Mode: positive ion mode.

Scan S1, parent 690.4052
strong (>30%): 673.3784 [C34H57O13+ (NH3 lost)] 401.2166 [C20H33O8+] 255.1587 [C14H23O4+] 445.2406 [C22H37O9+] 674.3798 211.1340
medium (5-30%): 217.1077 [C10H17O5+] 173.0823 402.2178 573.2872 549.4861 345.1552 [C16H25O8+] 483.2951 [C26H43O8+] 229.1435 [C12H21O4+] 446.2466 675.3866 427.2346 339.1815 [C18H27O6+] 383.2034 329.2297 439.2690 [C24H39O7+] 629.3485
weak (<5%): 212.1390 550.4867 357.1906 [C18H29O7+] 317.2010 193.1298 321.1670 574.2963 669.3033 237.2154 656.3716 369.1801 611.3572 256.1591 230.1477
Result: C34H60NO13+; most likely C34H56O13 as [M+NH4]+. No structure assigned. Elutes at 429 s.

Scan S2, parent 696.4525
strong (>30%): 448.2777 292.2279 [C18H30NO2+] 256.1285 [C11H18N3O4+] 351.2625 379.2591 [C21H35N2O4+] 466.2890 430.2684 [C24H36N3O4+] 310.2364 [C18H32NO3+] 361.2474 [C21H33N2O3+] 231.1773 657.3890
medium (5-30%): 431.2748 [C21H39N2O7+] 519.3546 264.2292 449.2815 675.3985 484.3080 232.1699 [C15H22NO+] 387.2231 [C17H31N4O6+] 565.3589 [C29H49N4O7+] 658.3920 676.3972 311.2434 [C16H31N4O2+] 537.3634 [C28H49N4O6+] 393.1910 [C21H29O7+] 467.2896 282.2458 452.2454 538.3765 [C33H50N2O4+•] 420.2808 [C18H38N5O6+] 257.1345 417.3466 [C26H45N2O2+] 352.2694 660.4332 [C35H58N5O7+ (2 H2O lost)] 677.4004 547.3616
Result: C35H62N5O9+; most likely C35H61N5O9 as [M+H]+. No structure assigned. Likely class: Peptidomimetics. Elutes at 435 s.
Ranked candidates for C35H61N5O9 [M+H]+: 0.15 Stephensiolide J, CCCCCCCCC=CCCCC(=O)NC1C(=O)NC(CO)C(=O)NC(CO)C(=O)NC(C(C)C)C(=O)NC(C(C)CC)C(=O)OC1C | 0.85 something else

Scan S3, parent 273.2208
strong (>30%): 217.1584 [C15H21O+ (C4H8 lost)]
medium (5-30%): 218.1613 217.1173 271.2049 246.0072 211.1504 175.1131 190.1301 258.1633
Result: The ion is C19H29O+. Elutes at 454 s.

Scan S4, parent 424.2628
strong (>30%): 251.1425 [C18H19O+]
medium (5-30%): 329.1885 [C24H25O+ (C6H9N lost)] 223.1127 252.1468 301.1596 [C22H21O+] 330.1895 225.1270 [C16H17O+] 302.1604 193.0741
weak (<5%): 253.1510 224.1164 226.1321
Result: C30H34NO+; most likely C30H30O as [M+NH4]+. No structure assigned. Elutes at 489 s.
Ranked candidates for C30H30O [M+NH4]+: 0.29 2,4,6-tris(1-phenylethyl)phenol, CC(c1ccccc1)c1cc(C(C)c2ccccc2)c(O)c(C(C)c2ccccc2)c1 | 0.08 2,3,6-tris(1-phenylethyl)phenol, CC(c1ccccc1)c1ccc(C(C)c2ccccc2)c(C(C)c2ccccc2)c1O | 0.07 2,4,5-tris(1-phenylethyl)phenol, CC(c1ccccc1)c1cc(C(C)c2ccccc2)c(C(C)c2ccccc2)cc1O | 0.56 something else

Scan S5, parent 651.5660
strong (>30%): 369.3098 [C21H41N2O3+] 351.3000 [C21H39N2O2+] 352.2855 [C21H38NO3+] 333.2903 [C21H37N2O+]
medium (5-30%): 397.3412 [C23H45N2O3+] 651.5633 [C39H75N2O5+ precursor] 387.3212 [C21H43N2O4+] 370.3136 237.2230 307.2635 [C20H35O2+] 353.2971 597.2339 377.3149 [C23H41N2O2+] 398.3486 334.2916 305.2945 [C20H37N2+] 254.2516 395.3264 [C23H43N2O3+] 378.3052 633.5582 [C39H73N2O4+ (H2O lost)] 309.2904 [C19H37N2O+] 378.3213 [C20H44NO5+]
weak (<5%): 541.1819 350.1863 388.3252 306.2886 255.2460 265.2606 355.2930
Result: C39H75N2O5+; most likely C39H74N2O5 as [M+H]+. No structure assigned. Likely class: Carboxylic acids and derivatives. Elutes at 490 s.
Ranked candidates for C39H74N2O5 [M+H]+: 0.08 CCCCCCCCC=CCCCCCCCC(=O)OC(CCCCCCCCCCCCC)CC(=O)NC(CCCN)C(=O)O (in silico) | 0.07 CCCCCCCCC=CCCCCCCCC(=O)OC(CCCCCCCC)CCCCCCC(=O)NC(CCCN)C(=O)O | 0.85 something else

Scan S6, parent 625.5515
strong (>30%): 283.2631 [C18H35O2+] 351.3001 [C21H39N2O2+] 369.3123 [C21H41N2O3+]
medium (5-30%): 352.2844 [C21H38NO3+] 387.3226 [C21H43N2O4+] 284.2659 625.5532 [C37H73N2O5+ precursor] 333.2892 [C21H37N2O+] 370.3112 371.3247 [C21H43N2O3+] 237.2211 [C16H29O+] 353.2901
weak (<5%): 334.2889 285.2736 372.3304
Result: C37H73N2O5+; most likely C37H72N2O5 as [M+H]+. No structure assigned. Likely class: Carboxylic acids and derivatives. Elutes at 505 s.
Ranked candidates for C37H72N2O5 [M+H]+: 0.14 CCCCCCCCCCCCCCCC(=O)OC(CCCCCCCCCCCCC)CC(=O)NC(CCCN)C(=O)O | 0.04 CCCCCCCCCCCCCCCC(=O)OC(CCCCCCCC)CCCCCCC(=O)NC(CCCN)C(=O)O | 0.82 something else

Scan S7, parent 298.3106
strong (>30%): 298.3101 [C19H40NO+ precursor] 256.2637 [C16H34NO+ (C3H6 lost)]
medium (5-30%): 257.2666
weak (<5%): 215.1992 274.2723 216.8506 171.1224 246.2333 296.2959 282.2773 267.0239
Result: The ion is C19H40NO+. Elutes at 515 s.
Ranked candidates for C19H39NO [M+H]+: 0.17 Hexadecanoic acid propylamide, CCCCCCCCCCCCCCCC(=O)NCCC | 0.07 Palmitoylisopropylamide, CCCCCCCCCCCCCCCC(=O)NC(C)C | 0.76 something else

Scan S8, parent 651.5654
strong (>30%): 351.2999 [C21H39N2O2+] 369.3098 [C21H41N2O3+] 352.2863 [C24H36N2+•]
medium (5-30%): 333.2867 237.2222 [C16H29O+] 397.3429 [C23H45N2O3+] 387.3192 651.5694 [C39H75N2O5+ precursor] 370.3159 378.3055 353.2903 311.2903 355.2954 [C20H39N2O3+] 305.2986 334.2975 395.3246 [C23H43N2O3+] 309.2871 633.5502 371.3195 306.2811 265.2636 [C17H33N2+]
weak (<5%): 388.3248 359.2984 377.3185 356.2906 338.2654 411.3556 319.2759 379.3011 236.2491 396.3542 223.2064 398.3418
Result: C39H75N2O5+; most likely C39H74N2O5 as [M+H]+. No structure assigned. Likely class: Carboxylic acids and derivatives. Elutes at 520 s.
Ranked candidates for C39H74N2O5 [M+H]+: 0.08 CCCCCCCCC=CCCCCCCCC(=O)OC(CCCCCCCCCCCCC)CC(=O)NC(CCCN)C(=O)O (in silico) | 0.07 CCCCCCCCC=CCCCCCCCC(=O)OC(CCCCCCCC)CCCCCCC(=O)NC(CCCN)C(=O)O | 0.85 something else

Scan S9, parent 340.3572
strong (>30%): 340.3573 [C22H46NO+ precursor] 256.2634 [C16H34NO+ (C6H12 lost)] 284.2950 [C18H38NO+ (C4H8 lost)]
medium (5-30%): 285.2988
weak (<5%): 338.3417 257.2661 266.2809
Result: C22H46NO+; most likely C22H45NO as [M+H]+. No structure assigned. Elutes at 565 s.

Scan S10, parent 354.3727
strong (>30%): 354.3723 [C23H48NO+ precursor] 284.2940 [C18H38NO+ (C5H10 lost)]
medium (5-30%): 285.2988
weak (<5%): 270.2787 [C17H36NO+ (C6H12 lost)] 228.2305
Result: C23H48NO+; most likely C23H47NO as [M+H]+. No structure assigned. Elutes at 576 s.

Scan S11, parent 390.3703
strong (>30%): 312.3250 [C20H42NO+ (C4H7Na lost)]
medium (5-30%): 390.3725 [C24H49NNaO+ precursor] 313.3317 232.2005 388.2834 372.3181 220.0233 301.0757 375.2087 189.0025 226.0419 376.2693 388.2088
weak (<5%): 270.2176 231.0230 388.3983 308.2903 310.3056 302.2106 345.2377 190.9966 205.1944 [C15H25+] 209.0213 259.1258 235.1888 225.0376 387.2301 372.0774
Result: C24H49NNaO+; most likely C24H49NO as [M+Na]+. No structure assigned. Likely class: Fatty Acyls. Another ion of the same compound would help confirm this. Elutes at 612 s.

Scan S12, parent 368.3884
strong (>30%): 368.3875 [C24H50NO+ precursor] 284.2940 [C18H38NO+ (C6H12 lost)]
medium (5-30%): 312.3247 [C20H42NO+ (C4H8 lost)] 285.2959
weak (<5%): 313.3281 366.3722 256.2648 286.3002 200.2011
Result: C24H50NO+; most likely C24H49NO as [M+H]+. No structure assigned. Elutes at 618 s.
Ranked candidates for C24H49NO [M+H]+: 0.20 N-hexyloctadecanamide, CCCCCCCCCCCCCCCCCC(=O)NCCCCCC | 0.80 something else

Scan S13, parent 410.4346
strong (>30%): 284.2946 [C18H38NO+]
medium (5-30%): 326.3401 [C21H44NO+ (C6H12 lost)] 285.2965 408.4213
weak (<5%): 327.3480 206.1021
Result: C27H56NO+; most likely C27H55NO as [M+H]+. No structure assigned. Likely class: Fatty Acyls. Elutes at 632 s.
Ranked candidates for C27H55NO [M+H]+: 0.14 N-nonyloctadecanamide, CCCCCCCCCCCCCCCCCC(=O)NCCCCCCCCC | 0.04 N-(7-methyloctyl)octadecanamide, CCCCCCCCCCCCCCCCCC(=O)NCCCCCCC(C)C | 0.82 something else

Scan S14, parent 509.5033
strong (>30%): 254.2484 [C16H32NO+] 282.2794 [C18H36NO+]
medium (5-30%): 253.2639 [C16H33N2+] 255.2479 310.3074 281.2986 271.2735 [C16H35N2O+] 283.2748 [C17H35N2O+] 299.3069
weak (<5%): 226.2120 377.4087 426.7996 320.3295 284.2960 282.3245
Result: C32H65N2O2+; most likely C32H64N2O2 as [M+H]+. No structure assigned. Likely class: Fatty Acyls. Elutes at 636 s.
Ranked candidates for C32H64N2O2 [M+H]+: 0.50 N-[2-(tetradecanoylamino)ethyl]hexadecanamide, CCCCCCCCCCCCCCCC(=O)NCCNC(=O)CCCCCCCCCCCCC | 0.50 something else

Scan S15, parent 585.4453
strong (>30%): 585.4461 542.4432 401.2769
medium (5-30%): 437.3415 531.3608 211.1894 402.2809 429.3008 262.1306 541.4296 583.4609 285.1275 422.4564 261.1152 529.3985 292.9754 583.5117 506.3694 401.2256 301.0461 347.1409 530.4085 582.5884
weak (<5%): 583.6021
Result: No annotation. Elutes at 664 s.

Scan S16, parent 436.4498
strong (>30%): 354.3725 [C23H48NO+ (C6H10 lost)] 355.3742
medium (5-30%): 436.4508 [C29H58NO+ precursor] 356.3772 325.2888
weak (<5%): 312.3151
Result: The ion is C29H58NO+. Elutes at 671 s.
Ranked candidates for C29H57NO [M+H]+: 0.12 N-cyclohexyl-N-methyldocosanamide, CCCCCCCCCCCCCCCCCCCCCC(=O)N(C)C1CCCCC1 | 0.08 CCCCCCCCCCCCCCCCCCCCCCC(=O)NC1CCCCC1 (in silico) | 0.80 something else

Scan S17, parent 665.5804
strong (>30%): 369.3100 [C21H41N2O3+] 351.2995 [C21H39N2O2+] 352.2868 [C24H36N2+•] 333.2893 [C21H37N2O+] 411.3583 [C24H47N2O3+]
medium (5-30%): 665.5832 [C40H77N2O5+ precursor] 387.3199 [C21H43N2O4+] 237.2260 254.2496 523.2922 649.4392 388.3277 647.5737 [C40H75N2O4+ (H2O lost)] 393.3461 [C24H45N2O2+] 370.3141 495.2627 215.0443 334.2925 279.2672 [C19H35O+] 271.1027 397.3326 [C24H45O4+] 353.2974 383.3445 365.3145 [C22H41N2O2+] 537.3112 351.3520 551.3388 175.0157 663.6013
weak (<5%): 350.2557 306.2863 309.2961 412.3553 618.5648 339.3010 [C20H39N2O2+] 205.1998
Result: C40H77N2O5+; most likely C40H76N2O5 as [M+H]+. No structure assigned. Likely class: Carboxylic acids and derivatives. Elutes at 700 s.
Ranked candidates for C40H76N2O5 [M+H]+: 0.21 CCCCCCCCCCCCCC(CC(=O)NC(CCCN)C(=O)O)OC(=O)CCCCCCCCCC1CC1CCCCCC | 0.18 CCCCCCCCCC=CCCCCCCCC(=O)OC(CCCCCCCC)CCCCCCC(=O)NC(CCCN)C(=O)O | 0.61 something else

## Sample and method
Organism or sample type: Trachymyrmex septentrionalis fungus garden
Acquired on: maXis
Extract: dichloromethane/methanol
Method: C18 reversed phase, ESI, maXis Q-TOF
Material: fungus garden
Dataset: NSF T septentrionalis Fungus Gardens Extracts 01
